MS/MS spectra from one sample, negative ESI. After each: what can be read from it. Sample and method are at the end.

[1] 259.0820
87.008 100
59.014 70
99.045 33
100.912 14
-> Ion formula C11H15O7-; adduct and structure open. (p = 0.99). RT = 284 s Energy setting: 30.
Peak assignments: 59.014 C2H3O2- | 87.008 C3H3O3- | 99.045 C5H7O2-

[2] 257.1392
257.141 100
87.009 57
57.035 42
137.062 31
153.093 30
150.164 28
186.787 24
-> Ion formula C13H21O5-; adduct and structure open. (p = 0.97). RT = 285 s Energy setting: 30.
Peak assignments: 57.035 C3H5O- | 87.009 C3H3O3- | 137.062 C8H9O2- | 153.093 C9H13O2- | 257.141 C13H21O5- (precursor)

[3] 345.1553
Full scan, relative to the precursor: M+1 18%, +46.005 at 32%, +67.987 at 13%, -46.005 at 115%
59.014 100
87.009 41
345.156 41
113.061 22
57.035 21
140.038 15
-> Ion formula C16H25O8-; adduct and structure open. (p = 0.97). RT = 279 s Energy setting: 30.
Peak assignments: 57.035 C3H5O- | 59.014 C2H3O2- | 87.009 C3H3O3- | 113.061 C6H9O2- | 345.156 C16H25O8- (precursor)

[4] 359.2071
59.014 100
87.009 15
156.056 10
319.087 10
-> Ion formula C18H31O7-; adduct and structure open. (p = 0.90). RT = 284 s Energy setting: 30.
Peak assignments: 59.014 C2H3O2- | 87.009 C3H3O3-

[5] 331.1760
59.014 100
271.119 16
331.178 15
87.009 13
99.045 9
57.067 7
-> Ion formula C16H27O7-; adduct and structure open. (p = 0.98). RT = 278 s Energy setting: 30.
Peak assignments: 59.014 C2H3O2- | 87.009 C3H3O3- | 99.045 C5H7O2- | 271.119 C13H19O6- (C3H8O lost) | 331.178 C16H27O7- (precursor)

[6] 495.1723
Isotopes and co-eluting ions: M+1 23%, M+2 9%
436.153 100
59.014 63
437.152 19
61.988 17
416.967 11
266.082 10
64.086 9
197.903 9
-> Not annotated. RT = 281 s Energy setting: 30.

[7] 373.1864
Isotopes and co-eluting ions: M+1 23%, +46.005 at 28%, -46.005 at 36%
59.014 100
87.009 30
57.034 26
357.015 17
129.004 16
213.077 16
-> Tentative composition C18H29O8-. (p = 0.52). RT = 283 s Energy setting: 30.
Peak assignments: 57.034 C3H5O- | 59.014 C2H3O2- | 87.009 C3H3O3- | 129.004 CH5O7- | 213.077 C10H13O5-

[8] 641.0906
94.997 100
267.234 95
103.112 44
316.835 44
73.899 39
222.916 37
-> Unknown. RT = 277 s Energy setting: 30.

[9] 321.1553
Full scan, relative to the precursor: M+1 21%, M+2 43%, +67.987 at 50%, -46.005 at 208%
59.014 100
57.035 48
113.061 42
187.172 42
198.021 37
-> Ion formula C14H25O8-; adduct and structure open. (p = 0.92). RT = 284 s Energy setting: 30.
Peak assignments: 57.035 C3H5O- | 59.014 C2H3O2- | 113.061 C6H9O2-

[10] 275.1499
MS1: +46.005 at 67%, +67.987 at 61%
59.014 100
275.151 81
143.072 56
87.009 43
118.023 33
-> Ion formula C13H23O6-; adduct and structure open. (p = 0.94). RT = 277 s Energy setting: 30.
Peak assignments: 59.014 C2H3O2- | 87.009 C3H3O3- | 143.072 C7H11O3- | 275.151 C13H23O6- (precursor)

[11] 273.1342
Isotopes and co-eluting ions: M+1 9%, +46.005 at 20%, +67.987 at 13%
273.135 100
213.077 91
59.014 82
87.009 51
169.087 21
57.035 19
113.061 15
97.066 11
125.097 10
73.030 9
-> Ion formula C13H21O6-; adduct and structure open. (p = 1.00). RT = 277 s Energy setting: 30.
Peak assignments: 57.035 C3H5O- | 59.014 C2H3O2- | 73.030 C3H5O2- | 87.009 C3H3O3- | 97.066 C6H9O- | 113.061 C6H9O2- | 125.097 C8H13O- | 169.087 C9H13O3- | 213.077 C10H13O5- (C3H8O lost) | 273.135 C13H21O6- (precursor)

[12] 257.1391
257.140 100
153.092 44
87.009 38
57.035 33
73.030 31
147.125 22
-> Ion formula C13H21O5-; adduct and structure open. (p = 0.96). RT = 279 s Energy setting: 30.
Peak assignments: 57.035 C3H5O- | 73.030 C3H5O2- | 87.009 C3H3O3- | 153.092 C9H13O2- | 257.140 C13H21O5- (precursor)

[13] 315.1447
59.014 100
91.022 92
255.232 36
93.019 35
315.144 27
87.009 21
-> Ion formula C15H23O7-; adduct and structure open. Another ion of the same compound would help confirm this. (p = 0.95). RT = 280 s Energy setting: 30.
Peak assignments: 59.014 C2H3O2- | 87.009 C3H3O3- | 93.019 C2H5O4- | 315.144 C15H23O7- (precursor)

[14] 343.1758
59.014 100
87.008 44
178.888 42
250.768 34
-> Ion formula C17H27O7-; adduct and structure open. (p = 0.95). RT = 278 s Energy setting: 30.
Peak assignments: 59.014 C2H3O2- | 87.008 C3H3O3-

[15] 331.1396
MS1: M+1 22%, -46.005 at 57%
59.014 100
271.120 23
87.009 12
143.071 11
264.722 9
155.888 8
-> Ion formula C15H23O8-; adduct and structure open. (p = 0.99). RT = 282 s Energy setting: 30.
Peak assignments: 59.014 C2H3O2- | 87.009 C3H3O3- | 143.071 C7H11O3-

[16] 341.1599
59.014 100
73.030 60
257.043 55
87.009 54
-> Ion formula C17H25O7-; adduct and structure open. (p = 0.90). RT = 280 s Energy setting: 30.
Peak assignments: 59.014 C2H3O2- | 73.030 C3H5O2- | 87.009 C3H3O3-

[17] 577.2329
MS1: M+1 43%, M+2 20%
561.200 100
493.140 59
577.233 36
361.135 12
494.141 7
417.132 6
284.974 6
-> Unassigned. RT = 279 s Energy setting: 30.

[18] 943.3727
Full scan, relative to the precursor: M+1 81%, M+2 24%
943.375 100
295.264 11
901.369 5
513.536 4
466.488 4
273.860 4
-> Unassigned. RT = 281 s Energy setting: 30.

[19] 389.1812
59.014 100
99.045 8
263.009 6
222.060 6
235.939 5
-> Ion formula C18H29O9-; adduct and structure open. (p = 0.92). RT = 283 s Energy setting: 30.
Peak assignments: 59.014 C2H3O2- | 99.045 C5H7O2-

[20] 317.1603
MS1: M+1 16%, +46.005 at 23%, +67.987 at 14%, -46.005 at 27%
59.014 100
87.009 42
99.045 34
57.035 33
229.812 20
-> Ion formula C15H25O7-; adduct and structure open. (p = 0.94). RT = 280 s Energy setting: 30.
Peak assignments: 57.035 C3H5O- | 59.014 C2H3O2- | 87.009 C3H3O3- | 99.045 C5H7O2-

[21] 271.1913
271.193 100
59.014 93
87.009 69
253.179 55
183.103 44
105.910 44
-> Ion formula C15H27O4-; adduct and structure open. (p = 0.98). RT = 283 s Energy setting: 30.
Peak assignments: 59.014 C2H3O2- | 87.009 C3H3O3- | 183.103 C10H15O3- (C5H12O lost) | 271.193 C15H27O4- (precursor)

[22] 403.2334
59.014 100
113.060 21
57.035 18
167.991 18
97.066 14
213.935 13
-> Ion formula C20H35O8-; adduct and structure open. (p = 0.98). RT = 283 s Energy setting: 30.
Peak assignments: 57.035 C3H5O- | 59.014 C2H3O2- | 97.066 C6H9O- | 113.060 C6H9O2-

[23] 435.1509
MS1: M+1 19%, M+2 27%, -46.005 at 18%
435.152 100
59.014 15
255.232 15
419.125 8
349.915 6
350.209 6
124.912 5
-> Unknown. RT = 280 s Energy setting: 30.

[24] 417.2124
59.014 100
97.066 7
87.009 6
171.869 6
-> Ion formula C20H33O9-; adduct and structure open. (p = 0.97). RT = 280 s Energy setting: 30.
Peak assignments: 59.014 C2H3O2- | 87.009 C3H3O3- | 97.066 C6H9O-

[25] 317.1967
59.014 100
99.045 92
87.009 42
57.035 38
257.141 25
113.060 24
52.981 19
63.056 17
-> Ion formula C16H29O6-; adduct and structure open. (p = 0.98). RT = 283 s Energy setting: 30.
Peak assignments: 57.035 C3H5O- | 59.014 C2H3O2- | 87.009 C3H3O3- | 99.045 C5H7O2- | 113.060 C6H9O2-

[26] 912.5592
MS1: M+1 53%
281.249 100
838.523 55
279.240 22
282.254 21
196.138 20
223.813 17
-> No confident match or formula. RT = 281 s Energy setting: 30.

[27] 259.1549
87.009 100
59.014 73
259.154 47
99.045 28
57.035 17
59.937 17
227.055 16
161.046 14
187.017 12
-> Ion formula C13H23O5-; adduct and structure open. (p = 1.00). RT = 281 s Energy setting: 30.
Peak assignments: 57.035 C3H5O- | 59.014 C2H3O2- | 87.009 C3H3O3- | 99.045 C5H7O2- | 161.046 C6H9O5- (C7H14 lost) | 259.154 C13H23O5- (precursor)

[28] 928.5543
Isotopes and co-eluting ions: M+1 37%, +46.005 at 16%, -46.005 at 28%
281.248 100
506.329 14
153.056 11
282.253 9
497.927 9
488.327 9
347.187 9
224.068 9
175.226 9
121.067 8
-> No confident match or formula. RT = 279 s Energy setting: 30.

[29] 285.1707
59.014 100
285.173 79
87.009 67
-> Ion formula C15H25O5-; adduct and structure open. (p = 0.93). RT = 284 s Energy setting: 30.
Peak assignments: 59.014 C2H3O2- | 87.009 C3H3O3- | 285.173 C15H25O5- (precursor)

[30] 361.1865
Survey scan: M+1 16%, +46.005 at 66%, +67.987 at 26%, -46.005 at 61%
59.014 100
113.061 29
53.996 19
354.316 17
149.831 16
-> Ion formula C17H29O8-; adduct and structure open. (p = 0.94). RT = 282 s Energy setting: 30.
Peak assignments: 59.014 C2H3O2- | 113.061 C6H9O2-

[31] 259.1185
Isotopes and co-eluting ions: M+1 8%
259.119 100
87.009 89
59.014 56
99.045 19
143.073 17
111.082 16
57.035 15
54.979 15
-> Ion formula C12H19O6-; adduct and structure open. (p = 1.00). RT = 285 s Energy setting: 30.
Peak assignments: 57.035 C3H5O- | 59.014 C2H3O2- | 87.009 C3H3O3- | 99.045 C5H7O2- | 111.082 C7H11O- | 259.119 C12H19O6- (precursor)

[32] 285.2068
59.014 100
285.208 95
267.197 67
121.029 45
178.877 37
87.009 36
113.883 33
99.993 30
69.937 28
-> Ion formula C16H29O4-; adduct and structure open. (p = 1.00). RT = 279 s Energy setting: 30.
Peak assignments: 59.014 C2H3O2- | 87.009 C3H3O3- | 121.029 C7H5O2- | 267.197 C16H27O3- (H2O lost) | 285.208 C16H29O4- (precursor)

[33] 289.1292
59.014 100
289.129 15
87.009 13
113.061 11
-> Ion formula C13H21O7-; adduct and structure open. (p = 0.98). RT = 285 s Energy setting: 30.
Peak assignments: 59.014 C2H3O2- | 87.009 C3H3O3- | 113.061 C6H9O2- | 289.129 C13H21O7- (precursor)

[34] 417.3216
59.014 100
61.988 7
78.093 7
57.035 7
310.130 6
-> Ion formula C23H45O6-; adduct and structure open. (p = 0.94). RT = 277 s Energy setting: 30.
Peak assignments: 57.035 C3H5O- | 59.014 C2H3O2-

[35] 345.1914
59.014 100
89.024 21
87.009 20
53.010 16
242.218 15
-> Ion formula C17H29O7-; adduct and structure open. (p = 0.97). RT = 284 s Energy setting: 30.
Peak assignments: 59.014 C2H3O2- | 87.009 C3H3O3- | 89.024 C3H5O3-

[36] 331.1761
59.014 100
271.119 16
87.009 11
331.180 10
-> Ion formula C16H27O7-; adduct and structure open. (p = 0.98). RT = 284 s Energy setting: 30.
Peak assignments: 59.014 C2H3O2- | 87.009 C3H3O3- | 271.119 C13H19O6- (C3H8O lost) | 331.180 C16H27O7- (precursor)

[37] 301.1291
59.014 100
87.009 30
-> Ion formula C14H21O7-; adduct and structure open. (p = 0.90). RT = 280 s Energy setting: 30.
Peak assignments: 59.014 C2H3O2- | 87.009 C3H3O3-

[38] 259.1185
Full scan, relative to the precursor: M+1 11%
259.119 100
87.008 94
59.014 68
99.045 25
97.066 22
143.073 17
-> Ion formula C12H19O6-; adduct and structure open. (p = 1.00). RT = 279 s Energy setting: 30.
Peak assignments: 59.014 C2H3O2- | 87.008 C3H3O3- | 97.066 C6H9O- | 99.045 C5H7O2- | 259.119 C12H19O6- (precursor)

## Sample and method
Acquired on: Thermo Orbitrap ID-X Tribrid
This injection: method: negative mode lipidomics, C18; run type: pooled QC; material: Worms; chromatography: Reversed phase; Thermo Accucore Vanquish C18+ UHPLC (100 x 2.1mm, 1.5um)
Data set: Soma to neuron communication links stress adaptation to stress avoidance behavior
